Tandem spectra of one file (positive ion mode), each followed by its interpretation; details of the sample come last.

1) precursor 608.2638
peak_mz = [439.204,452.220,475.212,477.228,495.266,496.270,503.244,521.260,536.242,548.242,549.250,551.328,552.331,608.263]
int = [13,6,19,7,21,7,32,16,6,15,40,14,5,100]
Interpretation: No confident match or formula. Observed at 18.5 min.

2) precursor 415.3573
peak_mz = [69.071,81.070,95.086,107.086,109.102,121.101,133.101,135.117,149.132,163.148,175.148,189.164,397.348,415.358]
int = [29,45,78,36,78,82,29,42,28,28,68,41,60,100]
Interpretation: The ion is C28H47O2+. Observed at 18.6 min.
Peaks: 415.358 precursor; 397.348 C28H45O+ loss of H2O; 189.164 C14H21+; 175.148 C13H19+; 163.148 C12H19+; 149.132 C11H17+; 135.117 C10H15+; 133.101 C10H13+; 121.101 C9H13+; 109.102 C8H13+; 107.086 C8H11+; 95.086 C7H11+; 81.070 C6H9+; 69.071 C5H9+

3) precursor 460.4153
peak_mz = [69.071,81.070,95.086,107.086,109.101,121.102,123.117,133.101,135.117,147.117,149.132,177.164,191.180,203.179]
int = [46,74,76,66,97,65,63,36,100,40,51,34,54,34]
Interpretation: The ion is C30H54NO2+. Class: Prenol lipids. Observed at 18.7 min.
Peaks: 203.179 C15H23+; 191.180 C14H23+; 177.164 C13H21+; 149.132 C11H17+; 147.117 C11H15+; 135.117 C10H15+; 133.101 C10H13+; 123.117 C9H15+; 121.102 C9H13+; 109.101 C8H13+; 107.086 C8H11+; 95.086 C7H11+; 81.070 C6H9+; 69.071 C5H9+

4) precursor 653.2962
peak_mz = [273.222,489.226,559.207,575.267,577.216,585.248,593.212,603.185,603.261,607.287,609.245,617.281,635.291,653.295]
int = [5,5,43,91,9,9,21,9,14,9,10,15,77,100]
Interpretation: Not annotated. Observed at 18.9 min.

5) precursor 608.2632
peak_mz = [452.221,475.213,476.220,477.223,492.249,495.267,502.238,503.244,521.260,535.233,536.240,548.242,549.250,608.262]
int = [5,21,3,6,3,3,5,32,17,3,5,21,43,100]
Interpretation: Unassigned. Observed at 18.9 min.

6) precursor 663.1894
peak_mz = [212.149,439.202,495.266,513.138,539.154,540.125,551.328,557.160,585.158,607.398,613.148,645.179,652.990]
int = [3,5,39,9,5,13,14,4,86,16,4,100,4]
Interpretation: Level 4: C32H37BrF2N2O6 | [M+H]+. Observed at 19.0 min.
Peaks: 645.179 C32H36BrF2N2O5+ loss of H2O; 585.158 C29H34BrN2O6+ loss of C3H4F2; 540.125 C27H29BrN2O5+•

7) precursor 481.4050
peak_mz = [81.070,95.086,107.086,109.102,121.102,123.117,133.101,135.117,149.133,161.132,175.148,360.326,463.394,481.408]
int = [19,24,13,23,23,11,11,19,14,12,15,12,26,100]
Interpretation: No annotation. Observed at 19.1 min.

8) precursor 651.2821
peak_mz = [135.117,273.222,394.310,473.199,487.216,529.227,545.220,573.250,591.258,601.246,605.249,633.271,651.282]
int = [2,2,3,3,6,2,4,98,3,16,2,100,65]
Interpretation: Ion C37H39N4O7+, likely [M+H]+ of C37H38N4O7; structure open. Observed at 19.2 min.
Peaks: 651.282 precursor; 633.271 C37H37N4O6+ loss of H2O; 601.246 C36H33N4O5+ loss of CH6O2; 573.250 C35H33N4O4+ loss of C2H6O3; 487.216 C36H27N2+ loss of CH12N2O7

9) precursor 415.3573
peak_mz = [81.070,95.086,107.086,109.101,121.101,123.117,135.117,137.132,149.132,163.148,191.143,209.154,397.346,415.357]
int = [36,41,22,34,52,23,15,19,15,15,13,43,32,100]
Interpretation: The ion is C28H47O2+. Observed at 19.2 min.
Peaks: 415.357 precursor; 397.346 C28H45O+ loss of H2O; 209.154 C13H21O2+; 191.143 C13H19O+; 163.148 C12H19+; 149.132 C11H17+; 137.132 C10H17+; 135.117 C10H15+; 123.117 C9H15+; 121.101 C9H13+; 109.101 C8H13+; 107.086 C8H11+; 95.086 C7H11+; 81.070 C6H9+

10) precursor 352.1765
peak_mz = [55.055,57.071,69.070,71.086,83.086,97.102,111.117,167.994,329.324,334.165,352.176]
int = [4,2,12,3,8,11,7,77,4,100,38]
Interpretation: Ion C19H30NOS2+, likely [M+H]+ of C19H29NOS2; structure open. Observed at 19.4 min.
Peaks: 352.176 precursor; 334.165 C19H28NS2+ loss of H2O; 167.994 C7H6NS2+ loss of C12H24O; 111.117 C8H15+; 97.102 C7H13+; 83.086 C6H11+; 69.070 C5H9+
Structure candidates for C19H29NOS2 [M+H]+, most likely first: 0.47 1-(1,3-benzothiazol-2-ylsulfanyl)dodecan-2-ol, CCCCCCCCCCC(O)CSc1nc2ccccc2s1; 0.03 CCCCCCCCCC(C)(O)CSc1nc2ccccc2s1 (in silico); 0.50 none of these

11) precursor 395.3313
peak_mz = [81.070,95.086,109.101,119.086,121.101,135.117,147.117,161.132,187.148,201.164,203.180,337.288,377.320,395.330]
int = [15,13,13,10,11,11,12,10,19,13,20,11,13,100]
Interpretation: The ion is C28H43O+. Observed at 19.4 min.
Peaks: 395.330 precursor; 377.320 C28H41+ loss of H2O; 203.180 C15H23+ loss of C13H20O; 201.164 C15H21+ loss of C13H22O; 187.148 C14H19+; 161.132 C12H17+; 147.117 C11H15+; 135.117 C10H15+; 121.101 C9H13+; 119.086 C9H11+; 109.101 C8H13+; 95.086 C7H11+; 81.070 C6H9+

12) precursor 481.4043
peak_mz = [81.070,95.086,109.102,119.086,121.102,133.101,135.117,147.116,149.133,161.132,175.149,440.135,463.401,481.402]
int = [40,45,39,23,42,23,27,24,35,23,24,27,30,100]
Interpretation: The ion is C33H53O2+. Observed at 19.5 min.
Peaks: 481.402 precursor; 175.149 C13H19+; 161.132 C12H17+; 149.133 C11H17+; 147.116 C11H15+; 135.117 C10H15+; 133.101 C10H13+; 121.102 C9H13+; 119.086 C9H11+; 109.102 C8H13+; 95.086 C7H11+; 81.070 C6H9+

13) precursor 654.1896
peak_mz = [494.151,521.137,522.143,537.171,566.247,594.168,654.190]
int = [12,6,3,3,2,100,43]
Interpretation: Unassigned. Observed at 19.7 min.

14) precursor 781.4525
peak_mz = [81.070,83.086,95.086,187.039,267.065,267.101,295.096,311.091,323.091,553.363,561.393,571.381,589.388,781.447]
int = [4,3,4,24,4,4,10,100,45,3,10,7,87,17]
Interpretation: No annotation. Observed at 19.8 min.

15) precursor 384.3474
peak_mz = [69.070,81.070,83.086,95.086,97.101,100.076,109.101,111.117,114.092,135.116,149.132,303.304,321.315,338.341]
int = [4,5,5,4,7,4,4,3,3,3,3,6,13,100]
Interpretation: Ion C23H46NO3+, likely [M+H]+ of C23H45NO3; structure open. Observed at 19.9 min.
Peaks: 338.341 C22H44NO+ loss of CH2O2; 321.315 C22H41O+ loss of CH5NO2; 303.304 C22H39+ loss of CH7NO3; 97.101 C7H13+; 83.086 C6H11+; 81.070 C6H9+; 69.070 C5H9+

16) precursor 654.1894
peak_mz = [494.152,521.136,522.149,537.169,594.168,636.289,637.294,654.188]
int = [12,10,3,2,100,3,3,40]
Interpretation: No confident match or formula. Observed at 20.1 min.

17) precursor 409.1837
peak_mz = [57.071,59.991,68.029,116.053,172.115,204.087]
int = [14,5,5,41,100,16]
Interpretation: Unknown. Observed at 20.2 min.

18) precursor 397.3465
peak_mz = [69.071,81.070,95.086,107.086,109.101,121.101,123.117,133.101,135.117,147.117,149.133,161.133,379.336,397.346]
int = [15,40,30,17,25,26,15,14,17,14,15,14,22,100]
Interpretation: The ion is C28H45O+. Observed at 20.3 min.
Peaks: 397.346 precursor; 379.336 C28H43+ loss of H2O; 161.133 C12H17+; 149.133 C11H17+; 147.117 C11H15+; 135.117 C10H15+; 133.101 C10H13+; 123.117 C9H15+; 121.101 C9H13+; 109.101 C8H13+; 107.086 C8H11+; 95.086 C7H11+; 81.070 C6H9+; 69.071 C5H9+

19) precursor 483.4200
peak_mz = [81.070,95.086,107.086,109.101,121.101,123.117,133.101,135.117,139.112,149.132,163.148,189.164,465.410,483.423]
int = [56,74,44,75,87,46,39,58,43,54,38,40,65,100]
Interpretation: Not annotated. Observed at 20.3 min.

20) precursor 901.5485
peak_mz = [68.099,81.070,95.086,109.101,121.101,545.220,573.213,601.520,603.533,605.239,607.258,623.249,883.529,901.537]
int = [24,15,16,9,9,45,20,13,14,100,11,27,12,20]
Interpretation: Ion C55H73N4O7+, likely [M+H]+ of C55H72N4O7; structure open. Class: Tetrapyrroles and derivatives. Observed at 20.4 min.
Peaks: 623.249 C35H35N4O7+; 607.258 C37H37NO7+•; 605.239 C35H33N4O6+; 573.213 C34H29N4O5+; 121.101 C9H13+; 109.101 C8H13+; 95.086 C7H11+; 81.070 C6H9+
Structure candidates for C55H72N4O7 [M+H]+, most likely first: 0.45 C=Cc1c(C)c2cc3nc(c4c5[nH]c(cc6nc(cc1[nH]2)C(C=O)=C6CC)c(C)c5C(=O)C4(O)C(=O)OC)C(CCC(=O)OCC=C(C)CCCC(C)CCCC(C)CCCC(C)C)C3C; 0.55 none of these

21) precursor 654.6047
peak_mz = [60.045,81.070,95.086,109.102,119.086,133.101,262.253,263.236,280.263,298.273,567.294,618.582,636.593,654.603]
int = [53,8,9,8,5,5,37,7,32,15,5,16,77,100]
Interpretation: Ion C40H80NO5+, likely [M+H]+ of C40H79NO5; structure open. Observed at 20.4 min.
Peaks: 654.603 precursor; 636.593 C40H78NO4+ loss of H2O; 618.582 C40H76NO3+ loss of 2 H2O; 280.263 C18H34NO+; 262.253 C18H32N+; 133.101 C10H13+; 119.086 C9H11+; 109.102 C8H13+; 95.086 C7H11+; 81.070 C6H9+; 60.045 C2H6NO+

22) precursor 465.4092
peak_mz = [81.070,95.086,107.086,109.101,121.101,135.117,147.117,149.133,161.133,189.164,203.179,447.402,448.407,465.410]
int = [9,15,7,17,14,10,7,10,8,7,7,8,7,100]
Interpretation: Ion formula probably C33H53O+. This ion alone may not settle the call. Observed at 20.5 min.
Peaks: 465.410 precursor; 448.407 C33H52+•; 203.179 C15H23+; 189.164 C14H21+; 161.133 C12H17+; 149.133 C11H17+; 147.117 C11H15+; 135.117 C10H15+; 121.101 C9H13+; 109.101 C8H13+; 107.086 C8H11+; 95.086 C7H11+; 81.070 C6H9+

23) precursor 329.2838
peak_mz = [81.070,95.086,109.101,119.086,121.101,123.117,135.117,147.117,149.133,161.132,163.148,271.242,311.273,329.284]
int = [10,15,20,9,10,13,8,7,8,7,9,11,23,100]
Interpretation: The ion is C23H37O+. Observed at 20.6 min.
Peaks: 329.284 precursor; 311.273 C23H35+ loss of H2O; 271.242 C20H31+ loss of C3H6O; 163.148 C12H19+ loss of C11H18O; 161.132 C12H17+ loss of C11H20O; 149.133 C11H17+ loss of C12H20O; 147.117 C11H15+ loss of C12H22O; 135.117 C10H15+ loss of C13H22O; 123.117 C9H15+; 121.101 C9H13+; 119.086 C9H11+; 109.101 C8H13+; 95.086 C7H11+; 81.070 C6H9+

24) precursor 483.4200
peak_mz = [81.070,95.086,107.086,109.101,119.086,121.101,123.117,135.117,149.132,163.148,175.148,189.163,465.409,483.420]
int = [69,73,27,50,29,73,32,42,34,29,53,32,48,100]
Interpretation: The ion is C33H55O2+. Observed at 20.7 min.
Peaks: 483.420 precursor; 465.409 C33H53O+ loss of H2O; 189.163 C14H21+; 175.148 C13H19+; 163.148 C12H19+; 149.132 C11H17+; 135.117 C10H15+; 123.117 C9H15+; 121.101 C9H13+; 119.086 C9H11+; 109.101 C8H13+; 107.086 C8H11+; 95.086 C7H11+; 81.070 C6H9+

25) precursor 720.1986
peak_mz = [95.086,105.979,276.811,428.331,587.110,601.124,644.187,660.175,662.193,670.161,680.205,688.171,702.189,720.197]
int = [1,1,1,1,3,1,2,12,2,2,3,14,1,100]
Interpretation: Formula only (level 4): C35H40BrF2NO8, [M+H]+. Observed at 21.0 min.
Peaks: 720.197 precursor; 702.189 C35H39BrF2NO7+ loss of H2O; 688.171 C34H37BrF2NO7+ loss of CH4O; 670.161 C34H35BrF2NO6+ loss of CH6O2; 662.193 C33H39BrF2NO6+ loss of C2H2O2; 660.175 C33H38BrFO8+•; 644.187 C32H39BrNO8+ loss of C3H2F2; 95.086 C7H11+

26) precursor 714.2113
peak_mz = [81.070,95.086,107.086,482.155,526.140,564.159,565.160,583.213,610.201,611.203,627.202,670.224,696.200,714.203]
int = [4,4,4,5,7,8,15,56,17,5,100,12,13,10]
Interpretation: Level 4: C35H29F2N7O8 | [M+H]+. Observed at 21.1 min.
Peaks: 696.200 C35H28F2N7O7+ loss of H2O; 670.224 C34H30F2N7O6+ loss of CO2; 95.086 C7H11+; 81.070 C6H9+

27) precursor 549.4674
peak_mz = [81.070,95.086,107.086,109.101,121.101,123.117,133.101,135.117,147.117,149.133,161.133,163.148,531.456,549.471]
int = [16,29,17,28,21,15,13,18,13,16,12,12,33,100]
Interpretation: Not annotated. Observed at 21.1 min.

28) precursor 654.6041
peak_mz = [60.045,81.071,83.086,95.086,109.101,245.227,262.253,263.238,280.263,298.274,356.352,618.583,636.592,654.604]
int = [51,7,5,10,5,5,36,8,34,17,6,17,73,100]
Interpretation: Ion C40H80NO5+, likely [M+H]+ of C40H79NO5; structure open. Observed at 21.2 min.
Peaks: 654.604 precursor; 636.592 C40H78NO4+ loss of H2O; 618.583 C40H76NO3+ loss of 2 H2O; 356.352 C22H46NO2+; 298.274 C18H36NO2+; 280.263 C18H34NO+; 263.238 C18H31O+; 262.253 C18H32N+; 245.227 C18H29+; 109.101 C8H13+; 95.086 C7H11+; 83.086 C6H11+; 81.071 C6H9+; 60.045 C2H6NO+

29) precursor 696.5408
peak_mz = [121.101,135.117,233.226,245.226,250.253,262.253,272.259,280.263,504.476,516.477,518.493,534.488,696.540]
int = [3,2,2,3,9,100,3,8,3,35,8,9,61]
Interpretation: Ion C40H74NO8+, likely [M+H]+ of C40H73NO8; structure open. Observed at 21.2 min.
Peaks: 696.540 precursor; 534.488 C34H64NO3+ loss of C6H10O5; 518.493 C34H64NO2+ loss of C6H10O6; 516.477 C34H62NO2+ loss of C6H12O6; 280.263 C18H34NO+; 262.253 C18H32N+; 250.253 C17H32N+

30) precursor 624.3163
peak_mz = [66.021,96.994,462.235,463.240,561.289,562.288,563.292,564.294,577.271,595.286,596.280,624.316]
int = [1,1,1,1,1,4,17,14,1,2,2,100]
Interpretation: Not annotated. Observed at 21.3 min.

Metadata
Species: Solanum
Mass spectrometer: Q Exactive Plus
Preparation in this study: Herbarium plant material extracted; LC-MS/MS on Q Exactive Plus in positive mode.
Material: herbarium plant specimen
Method: positive mode, Q Exactive Plus
Data set: RFA Herbarium Solanum samples 2018
